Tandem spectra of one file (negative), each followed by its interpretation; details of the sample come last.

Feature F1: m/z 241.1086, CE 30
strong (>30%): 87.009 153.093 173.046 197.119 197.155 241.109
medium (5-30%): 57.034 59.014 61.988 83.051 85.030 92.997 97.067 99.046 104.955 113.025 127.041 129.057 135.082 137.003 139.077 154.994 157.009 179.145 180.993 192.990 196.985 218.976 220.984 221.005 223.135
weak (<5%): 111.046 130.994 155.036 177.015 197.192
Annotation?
Ion formula C12H17O5-; adduct and structure open. Another ion of the same compound would help confirm this. Estimated probability 0.91. Eluted at 10.9 min.
Assigned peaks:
- 241.109 precursor
- 197.119 C11H17O3- loss of CO2
- 173.046 C7H9O5- loss of C5H8
- 155.036 C7H7O4- loss of C5H10O
- 153.093 C9H13O2- loss of C3H4O3
- 139.077 C8H11O2- loss of C4H6O3
- 135.082 C9H11O- loss of C3H6O4
- 129.057 C6H9O3- loss of C6H8O2
- 127.041 C6H7O3- loss of C6H10O2
- 113.025 C5H5O3- loss of C7H12O2
- 111.046 C6H7O2- loss of C6H10O3
- 97.067 C6H9O- loss of C6H8O4
- 87.009 C3H3O3- loss of C9H14O2
- 85.030 C4H5O2- loss of C8H12O3
- 83.051 C5H7O- loss of C7H10O4
- 59.014 C2H3O2- loss of C10H14O3
- 57.034 C3H5O- loss of C9H12O4

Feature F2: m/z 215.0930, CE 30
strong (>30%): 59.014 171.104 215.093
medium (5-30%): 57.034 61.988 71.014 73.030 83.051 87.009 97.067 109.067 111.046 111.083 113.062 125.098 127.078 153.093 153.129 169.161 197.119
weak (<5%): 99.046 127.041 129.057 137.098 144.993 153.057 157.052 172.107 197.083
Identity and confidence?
Ion formula C10H15O5-; adduct and structure open. Estimated probability 1.00. Eluted at 11.0 min.
Assigned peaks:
- 215.093 precursor
- 171.104 C9H15O3- loss of CO2
- 153.093 C9H13O2- loss of CH2O3
- 137.098 C9H13O- loss of CH2O4
- 127.078 C7H11O2- loss of C3H4O3
- 127.041 C6H7O3- loss of C4H8O2
- 125.098 C8H13O- loss of C2H2O4
- 111.083 C7H11O- loss of C3H4O4
- 109.067 C7H9O- loss of C3H6O4
- 99.046 C5H7O2- loss of C5H8O3
- 97.067 C6H9O- loss of C4H6O4
- 87.009 C3H3O3- loss of C7H12O2
- 83.051 C5H7O- loss of C5H8O4
- 73.030 C3H5O2- loss of C7H10O3
- 71.014 C3H3O2- loss of C7H12O3
- 59.014 C2H3O2- loss of C8H12O3
- 57.034 C3H5O- loss of C7H10O4

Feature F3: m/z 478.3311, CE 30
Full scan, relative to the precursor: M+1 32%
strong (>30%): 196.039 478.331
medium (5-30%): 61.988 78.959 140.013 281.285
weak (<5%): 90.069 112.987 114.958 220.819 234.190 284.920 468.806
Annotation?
Ion formula C24H49NO6P-; adduct and structure open. Class: Glycerophospholipids. Estimated probability 0.99. Eluted at 11.6 min.
Assigned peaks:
- 478.331 precursor
- 281.285 C19H37O- loss of C5H12NO5P
- 196.039 C5H11NO5P-
- 140.013 C2H7NO4P-
- 78.959 O3P-

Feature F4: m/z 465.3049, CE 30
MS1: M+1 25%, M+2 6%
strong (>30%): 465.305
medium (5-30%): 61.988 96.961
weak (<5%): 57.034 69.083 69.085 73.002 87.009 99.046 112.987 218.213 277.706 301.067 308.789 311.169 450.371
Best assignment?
Ion formula C27H45O4S-; adduct and structure open. Class: Steroids and steroid derivatives. Estimated probability 0.97. Eluted at 12.3 min.
Assigned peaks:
- 465.305 precursor
- 96.961 HO4S-
- 87.009 C3H3O3-

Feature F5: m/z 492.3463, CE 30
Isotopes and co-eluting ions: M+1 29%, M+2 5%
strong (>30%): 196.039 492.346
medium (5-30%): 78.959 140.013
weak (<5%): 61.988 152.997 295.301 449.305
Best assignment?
Ion formula C25H51NO6P-; adduct and structure open. Class: Glycerophospholipids. Estimated probability 1.00. Eluted at 12.9 min.
Assigned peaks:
- 492.346 precursor
- 295.301 C20H39O- loss of C5H12NO5P
- 196.039 C5H11NO5P-
- 140.013 C2H7NO4P-
- 78.959 O3P-

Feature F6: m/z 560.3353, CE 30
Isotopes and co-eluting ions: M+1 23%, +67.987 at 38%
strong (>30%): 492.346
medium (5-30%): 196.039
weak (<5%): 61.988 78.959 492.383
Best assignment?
Formula only (level 4): C28H52NO8P, [M-H]-. Eluted at 13.0 min.
Assigned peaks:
- 196.039 C5H11NO5P-

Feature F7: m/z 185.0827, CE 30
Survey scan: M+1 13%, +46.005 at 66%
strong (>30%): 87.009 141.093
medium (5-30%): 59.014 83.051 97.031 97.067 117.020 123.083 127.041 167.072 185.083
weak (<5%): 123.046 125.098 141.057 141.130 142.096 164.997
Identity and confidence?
C9H13O4-; most likely C9H14O4 as [M-H]-. No structure assigned. Estimated probability 0.91. Eluted at 13.4 min.
Assigned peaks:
- 185.083 precursor
- 167.072 C9H11O3- loss of H2O
- 141.093 C8H13O2- loss of CO2
- 141.057 C7H9O3- loss of C2H4O
- 97.067 C6H9O- loss of C3H4O3
- 97.031 C5H5O2- loss of C4H8O2
- 87.009 C3H3O3- loss of C6H10O
- 83.051 C5H7O- loss of C4H6O3
- 59.014 C2H3O2- loss of C7H10O2

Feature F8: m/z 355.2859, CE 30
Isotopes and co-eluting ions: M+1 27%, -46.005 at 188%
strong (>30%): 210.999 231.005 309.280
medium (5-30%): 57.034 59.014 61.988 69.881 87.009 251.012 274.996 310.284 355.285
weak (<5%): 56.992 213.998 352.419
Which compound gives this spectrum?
Ion formula C21H39O4-; adduct and structure open. Estimated probability 0.98. Eluted at 13.5 min.
Assigned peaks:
- 355.285 precursor
- 309.280 C20H37O2- loss of CH2O2
- 87.009 C3H3O3-
- 59.014 C2H3O2-
- 57.034 C3H5O-

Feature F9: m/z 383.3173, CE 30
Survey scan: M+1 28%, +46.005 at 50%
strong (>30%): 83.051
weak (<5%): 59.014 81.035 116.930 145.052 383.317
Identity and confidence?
C23H43O4-; most likely C23H44O4 as [M-H]-. No structure assigned. Class: Fatty Acyls. Estimated probability 0.99. Eluted at 13.7 min.
Assigned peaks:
- 383.317 precursor
- 145.052 C6H9O4-
- 83.051 C5H7O-
- 81.035 C5H5O-
Candidates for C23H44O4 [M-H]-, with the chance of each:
- 6-heptadecoxy-6-oxohexanoic acid, CCCCCCCCCCCCCCCCCOC(=O)CCCCC(=O)O 12%
- 6-O-decyl 1-O-heptyl hexanedioate, CCCCCCCCCCOC(=O)CCCCC(=O)OCCCCCCC 3%
- other 85%

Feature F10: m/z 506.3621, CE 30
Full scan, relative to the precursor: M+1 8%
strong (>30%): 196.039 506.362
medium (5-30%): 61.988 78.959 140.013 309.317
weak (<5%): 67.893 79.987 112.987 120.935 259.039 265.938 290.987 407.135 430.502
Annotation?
Ion formula C26H53NO6P-; adduct and structure open. Estimated probability 0.96. Eluted at 14.3 min.
Assigned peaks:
- 506.362 precursor
- 309.317 C21H41O- loss of C5H12NO5P
- 196.039 C5H11NO5P-
- 140.013 C2H7NO4P-
- 78.959 O3P-

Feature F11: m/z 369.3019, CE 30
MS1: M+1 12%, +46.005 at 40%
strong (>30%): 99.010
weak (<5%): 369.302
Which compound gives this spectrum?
C22H41O4-; most likely C22H42O4 as [M-H]-. No structure assigned. Class: Fatty Acyls. Estimated probability 0.98. Eluted at 14.4 min.
Assigned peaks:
- 369.302 precursor
- 99.010 C4H3O3-
Candidates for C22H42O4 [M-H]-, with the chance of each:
- 4-octadecoxy-4-oxobutanoic acid, CCCCCCCCCCCCCCCCCCOC(=O)CCC(=O)O 45%
- 4-(16-methylheptadecoxy)-4-oxobutanoic acid, CC(C)CCCCCCCCCCCCCCCOC(=O)CCC(=O)O 10%
- 4-octadecan-9-yloxy-4-oxobutanoic acid, CCCCCCCCCC(CCCCCCCC)OC(=O)CCC(=O)O 4%
- other 41%

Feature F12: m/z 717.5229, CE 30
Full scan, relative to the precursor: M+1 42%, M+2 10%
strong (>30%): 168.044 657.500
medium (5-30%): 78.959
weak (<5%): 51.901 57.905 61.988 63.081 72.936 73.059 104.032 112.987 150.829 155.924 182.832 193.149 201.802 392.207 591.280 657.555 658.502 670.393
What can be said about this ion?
sphingomyelin; SM 32:2;O2; C37H73N2O6P; [M+HCOO]-. Eluted at 14.6 min.
Assigned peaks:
- 657.500 C36H70N2O6P- loss of C2H4O2
- 168.044 C4H11NO4P-
- 78.959 O3P-

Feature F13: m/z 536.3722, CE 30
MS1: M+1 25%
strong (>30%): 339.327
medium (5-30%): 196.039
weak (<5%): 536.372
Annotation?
lysophosphatidylethanolamine; LPE 22:0; C27H56NO7P; [M-H]-. Eluted at 14.6 min.
Assigned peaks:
- 536.372 precursor
- 339.327 C22H43O2- loss of C5H12NO5P
- 196.039 C5H11NO5P-

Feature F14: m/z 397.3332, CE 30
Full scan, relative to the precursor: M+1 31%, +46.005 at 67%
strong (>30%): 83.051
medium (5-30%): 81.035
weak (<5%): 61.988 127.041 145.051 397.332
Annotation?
C24H45O4-; most likely C24H46O4 as [M-H]-. No structure assigned. Class: Fatty Acyls. Estimated probability 0.97. Eluted at 15.3 min.
Assigned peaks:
- 397.332 precursor
- 83.051 C5H7O-
- 81.035 C5H5O-
Candidates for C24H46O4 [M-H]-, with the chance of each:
- 6-octadecoxy-6-oxohexanoic acid, CCCCCCCCCCCCCCCCCCOC(=O)CCCCC(=O)O 7%
- 6-(16-methylheptadecoxy)-6-oxohexanoic acid, CC(C)CCCCCCCCCCCCCCCOC(=O)CCCCC(=O)O 6%
- 6-(2-heptylundecoxy)-6-oxohexanoic acid, CCCCCCCCCC(CCCCCCC)COC(=O)CCCCC(=O)O 4%
- CC(CCC(COC(=O)CCCCC(=O)O)C(C)CC(C)(C)C)CC(C)(C)C 4%
- other 79%

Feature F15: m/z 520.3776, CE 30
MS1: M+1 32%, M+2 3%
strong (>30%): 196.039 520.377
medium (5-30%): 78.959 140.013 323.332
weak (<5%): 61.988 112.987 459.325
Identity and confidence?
Ion formula C27H55NO6P-; adduct and structure open. Class: Glycerophospholipids. Estimated probability 0.99. Eluted at 15.5 min.
Assigned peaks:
- 520.377 precursor
- 323.332 C22H43O- loss of C5H12NO5P
- 196.039 C5H11NO5P-
- 140.013 C2H7NO4P-
- 78.959 O3P-

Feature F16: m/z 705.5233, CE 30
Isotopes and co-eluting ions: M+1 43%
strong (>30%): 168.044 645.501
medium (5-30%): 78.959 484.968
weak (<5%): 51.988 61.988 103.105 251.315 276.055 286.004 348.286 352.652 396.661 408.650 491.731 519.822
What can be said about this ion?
Lipid: SM 31:1;O2 (C36H73N2O6P, [M+HCOO]-). Eluted at 15.5 min.
Assigned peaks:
- 645.501 C35H70N2O6P- loss of C2H4O2
- 168.044 C4H11NO4P-
- 78.959 O3P-

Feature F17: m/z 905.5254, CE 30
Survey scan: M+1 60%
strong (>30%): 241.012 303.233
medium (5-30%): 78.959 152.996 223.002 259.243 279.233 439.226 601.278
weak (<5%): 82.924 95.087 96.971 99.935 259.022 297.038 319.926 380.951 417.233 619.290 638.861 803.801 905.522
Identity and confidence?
C49H78O13P-; most likely C49H79O13P as [M-H]-. No structure assigned. Class: Glycerophospholipids. Estimated probability 0.99. Eluted at 15.6 min.
Assigned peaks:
- 905.522 precursor
- 601.278 C29H46O11P-
- 439.226 C23H36O6P-
- 303.233 C20H31O2-
- 279.233 C18H31O2-
- 259.243 C19H31-
- 241.012 C6H10O8P-
- 223.002 C6H8O7P-
- 152.996 C3H6O5P-
- 78.959 O3P-

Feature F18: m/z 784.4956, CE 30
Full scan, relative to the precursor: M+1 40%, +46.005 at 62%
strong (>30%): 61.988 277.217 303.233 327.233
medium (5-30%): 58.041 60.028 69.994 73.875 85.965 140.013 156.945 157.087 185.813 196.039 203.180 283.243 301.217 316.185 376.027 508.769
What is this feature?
phosphatidylethanolamine; PE 40:9; C45H72NO8P; [M-H]-. Eluted at 15.6 min.
Assigned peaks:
- 327.233 C22H31O2-
- 303.233 C20H31O2-
- 301.217 C20H29O2-
- 283.243 C21H31-
- 277.217 C18H29O2-
- 203.180 C15H23-
- 196.039 C5H11NO5P-
- 157.087 C8H13O3-
- 140.013 C2H7NO4P-
- 69.994 C2NO2-

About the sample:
Source: Homo sapiens
Instrument: Thermo Q Exactive Orbitrap
Extract: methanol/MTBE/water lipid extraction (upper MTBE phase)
Material: pancreatic cancer cells
Strain: MiaPaCa-2
Sample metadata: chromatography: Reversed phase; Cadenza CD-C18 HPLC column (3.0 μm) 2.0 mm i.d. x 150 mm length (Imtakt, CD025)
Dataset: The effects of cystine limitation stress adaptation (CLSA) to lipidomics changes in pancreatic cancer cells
